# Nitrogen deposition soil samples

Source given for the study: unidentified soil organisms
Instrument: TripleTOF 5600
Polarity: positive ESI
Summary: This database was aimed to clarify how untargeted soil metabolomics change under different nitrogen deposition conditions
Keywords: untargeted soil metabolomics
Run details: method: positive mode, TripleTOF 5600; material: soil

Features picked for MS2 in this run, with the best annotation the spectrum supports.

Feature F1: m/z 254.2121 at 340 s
++++, 70-100%: 67.055 [C5H7+]; 81.070 [C6H9+]; 95.085 [C7H11+] | +++, 30-70%: 79.054 [C6H7+]; 93.074; 109.099; 145.099; 159.113 | ++, 10-30%: 77.039 [C6H5+]; 83.086 [C6H11+]; 91.055 [C7H7+]; 105.069 [C8H9+]; 119.082; 121.103; 131.086 [C10H11+]; 135.119; 201.161; 219.171
Call: Composition C15H28NO2+; not identified further.

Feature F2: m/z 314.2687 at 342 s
++++, 70-100%: 95.085 [C7H11+]; 279.230 [C18H31O2+ (loss of H2O + NH3)] | +++, 30-70%: 81.073; 109.098; 121.101 [C9H13+]; 261.216; 296.257 [C18H34NO2+ (loss of H2O)] | ++, 10-30%: 67.054 [C5H7+]; 79.053 [C6H7+]; 83.086 [C6H11+]; 91.055 [C7H7+]; 93.071 [C7H9+]; 107.083; 129.069 [C10H9+]; 133.100; 135.115; 243.208; 278.240
Call: Composition C18H36NO3+; not identified further.

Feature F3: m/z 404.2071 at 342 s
++++, 70-100%: 105.070 [C8H9+] | +++, 30-70%: 121.067 | ++, 10-30%: 93.070 [C7H9+] | +, 0-10%: 69.037; 83.051; 85.031; 91.055 [C7H7+]; 111.044 [C6H7O2+]; 119.049 [C8H7O+]; 120.054; 129.055 [C6H9O3+]; 147.064 [C6H11O4+]; 267.124 [C14H19O5+]; 351.253; 369.154; 387.161; 387.177 [C22H27O6+ (loss of NH3)]; 387.195
Call: C22H30NO6+; most likely C22H26O6 as [M+NH4]+. No structure assigned.
Possible structures for C22H26O6 [M+NH4]+ (probability): 47% Cc1ccc(C2OC3COC(c4ccc(C)cc4)OC3C(C(O)CO)O2)cc1 | 9% Cc1ccc(C2OCC(C(O)C(O)C3COC(c4ccc(C)cc4)O3)O2)cc1 | 4% Cc1ccccc1C1OC2COC(c3ccccc3C)OC2C(C(O)CO)O1 | 3% Cc1ccc(C2OCC(C3OC(c4ccc(C)cc4)OC3C(O)CO)O2)cc1 | 37% something else

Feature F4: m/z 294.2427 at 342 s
++++, 70-100%: 165.130; 277.214 [C18H29O2+ (loss of NH3)] | +++, 30-70%: 67.054 [C5H7+]; 79.056 [C6H7+]; 81.070 [C6H9+]; 91.055 [C7H7+]; 93.071 [C7H9+]; 95.050 [C6H7O+]; 95.086 [C7H11+]; 105.070 [C8H9+]; 107.085 [C8H11+]; 119.086 [C9H11+]; 123.118 [C9H15+]; 133.099; 147.116 [C11H15+]; 259.207 [C18H27O+ (loss of H2O + NH3)] | ++, 10-30%: 179.148; 276.241
Call: Composition C18H32NO2+; not identified further.

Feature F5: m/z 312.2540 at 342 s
++++, 70-100%: 277.218 [C18H29O2+ (loss of H2O + NH3)] | +++, 30-70%: 165.127 [C11H17O+]; 295.232 | ++, 10-30%: 67.057; 79.055 [C6H7+]; 81.071 [C6H9+]; 93.071 [C7H9+]; 95.049 [C6H7O+]; 95.086 [C7H11+]; 105.070 [C8H9+]; 107.086 [C8H11+]; 109.101 [C8H13+]; 113.097 [C7H13O+]; 119.085 [C9H11+]; 147.118 [C11H15+]; 294.245 [C18H32NO2+ (loss of H2O)] | +, 0-10%: 81.035 [C5H5O+]; 276.226
Call: Composition C18H34NO3+; not identified further.

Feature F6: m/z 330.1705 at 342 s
++++, 70-100%: 105.070 [C8H9+]; 133.065 [C9H9O+] | +++, 30-70%: 91.054 [C7H7+]; 107.050 [C7H7O+]; 121.065 [C8H9O+]; 163.076 [C10H11O2+] | ++, 10-30%: 77.039 [C6H5+]; 79.056 [C6H7+]; 103.056 [C8H7+]; 115.056 [C9H7+]; 131.049 [C9H7O+]; 131.087 [C10H11+]; 145.066 [C10H9O+]; 147.081 [C10H11O+]; 159.080 [C11H11O+]; 171.083; 189.089 | +, 0-10%: 177.089
Call: Composition C19H24NO4+; not identified further. Likely class: Benzene and substituted derivatives.

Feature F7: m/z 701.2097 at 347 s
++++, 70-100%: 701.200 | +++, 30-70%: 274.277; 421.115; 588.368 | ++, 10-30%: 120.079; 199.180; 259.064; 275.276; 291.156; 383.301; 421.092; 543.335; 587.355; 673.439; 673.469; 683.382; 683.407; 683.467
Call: No annotation.

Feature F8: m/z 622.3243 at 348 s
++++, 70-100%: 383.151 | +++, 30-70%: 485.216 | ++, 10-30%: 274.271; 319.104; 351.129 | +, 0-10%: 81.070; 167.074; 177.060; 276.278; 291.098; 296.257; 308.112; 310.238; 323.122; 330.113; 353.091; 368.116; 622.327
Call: Unassigned.

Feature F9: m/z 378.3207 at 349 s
++++, 70-100%: 378.321 [C20H44NO5+ precursor] | +++, 30-70%: 286.274 [C17H36NO2+ (loss of C3H8O3)] | ++, 10-30%: 132.102 [C6H14NO2+] | +, 0-10%: 45.036; 58.067; 72.082 [C4H10N+]; 100.076; 118.087; 148.096; 206.139; 210.132; 210.221; 226.254; 228.233; 272.259; 290.274; 298.282; 360.309 [C20H42NO4+ (loss of H2O)]
Call: Composition C20H44NO5+; not identified further.
Possible structures for C20H44NO5 [M]+ (probability): 20% CCCCCCCCCCCC[N+](CCO)(CC(O)CO)CC(O)CO (in silico) | 80% something else

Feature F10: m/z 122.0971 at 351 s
++++, 70-100%: 122.097 [C8H12N+ precursor] | +++, 30-70%: 77.040 [C6H5+ (loss of C2H7N)]; 79.055 [C6H7+ (loss of C2H5N)] | ++, 10-30%: 80.052; 106.067 [C7H8N+ (loss of CH4)]; 107.074 | +, 0-10%: 42.047; 43.057; 51.027; 53.042; 63.024 [C5H3+ (loss of C3H9N)]; 65.040 [C5H5+ (loss of C3H7N)]; 78.038; 81.075; 92.048; 92.053; 93.058; 120.079
Call: C8H12N+; most likely C8H11N as [M+H]+. No structure assigned. Likely class: Pyridines and derivatives.
Possible structures for C8H11N [M+H]+ (probability): 28% 2,4,6-Trimethylpyridine, Cc1cc(C)nc(C)c1 | 6% 2,3,6-trimethylpyridine, Cc1ccc(C)c(C)n1 | 4% 2,3,5-Trimethylpyridine, Cc1cnc(C)c(C)c1 | 62% something else

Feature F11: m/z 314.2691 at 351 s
++++, 70-100%: 81.071 [C6H9+] | +++, 30-70%: 95.088; 261.219 [C18H29O+ (loss of 2 H2O + NH3)]; 279.233 [C18H31O2+ (loss of H2O + NH3)]; 296.258 [C18H34NO2+ (loss of H2O)] | ++, 10-30%: 67.056; 79.056 [C6H7+]; 91.054 [C7H7+]; 93.071 [C7H9+]; 97.103; 107.088; 121.101 [C9H13+]; 131.086 [C10H11+]; 133.101 [C10H13+]; 147.125; 159.118 [C12H15+]; 163.145; 177.161
Call: Composition C18H36NO3+; not identified further.

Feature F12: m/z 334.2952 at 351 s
++++, 70-100%: 334.295 [C18H40NO4+ precursor] | +++, 30-70%: 242.248 [C15H32NO+ (loss of C3H8O3)] | ++, 10-30%: 88.077 [C4H10NO+]; 132.102 [C6H14NO2+]; 286.275 [C17H36NO2+ (loss of CH4O2)] | +, 0-10%: 45.036; 58.067; 72.082; 74.061; 86.061 [C4H8NO+]; 104.071 [C4H10NO2+]; 118.086; 162.112 [C7H16NO3+]; 166.107 [C6H16NO4+]; 210.221; 228.232; 254.249 [C16H32NO+ (loss of C2H8O3)]; 316.284 [C18H38NO3+ (loss of H2O)]
Call: C18H40NO4+; most likely C18H39NO4 as [M+H]+. No structure assigned. Likely class: Organonitrogen compounds.
Possible structures for C18H39NO4 [M+H]+ (probability): 12% CCCCCCCCCCCC[N+]([O-])(CCO)CCOCCO (in silico) | 11% 3-[2,3-dihydroxypropyl(dodecyl)amino]propane-1,2-diol, CCCCCCCCCCCCN(CC(O)CO)CC(O)CO | 77% something else

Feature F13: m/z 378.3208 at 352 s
++++, 70-100%: 378.321 [C20H44NO5+ precursor] | ++, 10-30%: 132.103 [C6H14NO2+]; 286.273 [C17H36NO2+ (loss of C3H8O3)] | +, 0-10%: 45.037; 72.082 [C4H10N+]; 86.062 [C4H8NO+]; 87.046 [C4H7O2+]; 88.077 [C4H10NO+]; 118.088; 176.127 [C8H18NO3+]; 206.136; 228.229; 242.249 [C15H32NO+]; 272.245; 330.288; 330.308; 360.294; 360.308 [C20H42NO4+ (loss of H2O)]
Call: Composition C20H44NO5+; not identified further.
Possible structures for C20H44NO5 [M]+ (probability): 20% CCCCCCCCCCCC[N+](CCO)(CC(O)CO)CC(O)CO (in silico) | 80% something else

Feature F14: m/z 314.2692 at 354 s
++++, 70-100%: 81.071 [C6H9+]; 95.085 [C7H11+]; 279.234 [C18H31O2+ (loss of H2O + NH3)] | +++, 30-70%: 67.056 [C5H7+]; 79.055 [C6H7+]; 88.075 [C4H10NO+]; 109.101 [C8H13+]; 121.102 [C9H13+]; 133.104; 179.139; 243.208; 261.219; 296.260 [C18H34NO2+ (loss of H2O)] | ++, 10-30%: 83.085 [C6H11+]; 107.087 [C8H11+]; 119.087 [C9H11+]; 161.136; 163.147 [C12H19+]
Call: Composition C18H36NO3+; not identified further.

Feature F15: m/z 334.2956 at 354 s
++++, 70-100%: 334.295 [C18H40NO4+ precursor] | +++, 30-70%: 242.248 [C15H32NO+ (loss of C3H8O3)] | ++, 10-30%: 88.077 [C4H10NO+]; 132.102 [C6H14NO2+]; 286.275 [C17H36NO2+ (loss of CH4O2)] | +, 0-10%: 45.037; 56.052; 57.072; 58.067; 72.083; 74.062; 86.061; 104.071 [C4H10NO2+]; 162.111 [C7H16NO3+]; 166.107 [C6H16NO4+]; 228.231; 254.249; 316.285 [C18H38NO3+ (loss of H2O)]
Call: C18H40NO4+; most likely C18H39NO4 as [M+H]+. No structure assigned. Likely class: Organonitrogen compounds.
Possible structures for C18H39NO4 [M+H]+ (probability): 12% CCCCCCCCCCCC[N+]([O-])(CCO)CCOCCO (in silico) | 11% 3-[2,3-dihydroxypropyl(dodecyl)amino]propane-1,2-diol, CCCCCCCCCCCCN(CC(O)CO)CC(O)CO | 77% something else

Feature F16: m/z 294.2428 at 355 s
++++, 70-100%: 277.217 [C18H29O2+ (loss of NH3)] | +++, 30-70%: 95.050 [C6H7O+]; 95.086 [C7H11+]; 179.148 | ++, 10-30%: 55.056; 67.056; 69.071 [C5H9+]; 79.058; 81.037; 91.053 [C7H7+]; 93.069 [C7H9+]; 105.071 [C8H9+]; 109.103; 151.110; 165.126 [C11H17O+]; 175.146; 249.229; 259.196
Call: Composition C18H32NO2+; not identified further.

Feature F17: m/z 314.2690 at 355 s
++++, 70-100%: 95.085 [C7H11+]; 279.232 [C18H31O2+ (loss of H2O + NH3)] | +++, 30-70%: 67.056; 81.071 [C6H9+]; 83.086 [C6H11+]; 93.069 [C7H9+]; 109.102 [C8H13+]; 147.112; 296.264 | ++, 10-30%: 69.071 [C5H9+]; 107.086 [C8H11+]; 111.081 [C7H11O+]; 119.088; 121.103; 123.117 [C9H15+]; 135.118 [C10H15+]; 145.108; 161.129
Call: Composition C18H36NO3+; not identified further.

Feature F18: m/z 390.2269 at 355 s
++++, 70-100%: 133.064 [C9H9O+] | +++, 30-70%: 107.050 [C7H7O+]; 147.079 [C10H11O+]; 163.075 [C10H11O2+]; 181.086 [C10H13O3+] | ++, 10-30%: 105.072; 119.086 [C9H11+]; 121.065 [C8H9O+]; 145.065 [C10H9O+] | +, 0-10%: 57.041; 91.053 [C7H7+]; 93.071; 117.070 [C9H9+]; 135.080 [C9H11O+]; 155.072; 165.090 [C10H13O2+]; 173.084; 373.187
Call: Composition C22H32NO5+; not identified further.

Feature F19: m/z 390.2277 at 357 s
++++, 70-100%: 133.065 [C9H9O+] | +++, 30-70%: 147.082 [C10H11O+]; 163.076 [C10H11O2+] | ++, 10-30%: 105.071 [C8H9+]; 107.050 [C7H7O+]; 121.065 [C8H9O+]; 145.065 [C10H9O+]; 181.086 [C10H13O3+]; 373.187 | +, 0-10%: 91.056; 109.065 [C7H9O+]; 117.074; 119.086 [C9H11+]; 131.051; 135.082 [C9H11O+]; 165.089; 223.132 [C13H19O3+]; 239.108
Call: Composition C22H32NO5+; not identified further.

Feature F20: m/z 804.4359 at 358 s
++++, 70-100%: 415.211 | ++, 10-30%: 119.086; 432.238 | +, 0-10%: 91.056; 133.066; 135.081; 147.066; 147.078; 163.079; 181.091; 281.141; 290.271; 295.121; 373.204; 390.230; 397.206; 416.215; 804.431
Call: Unassigned.
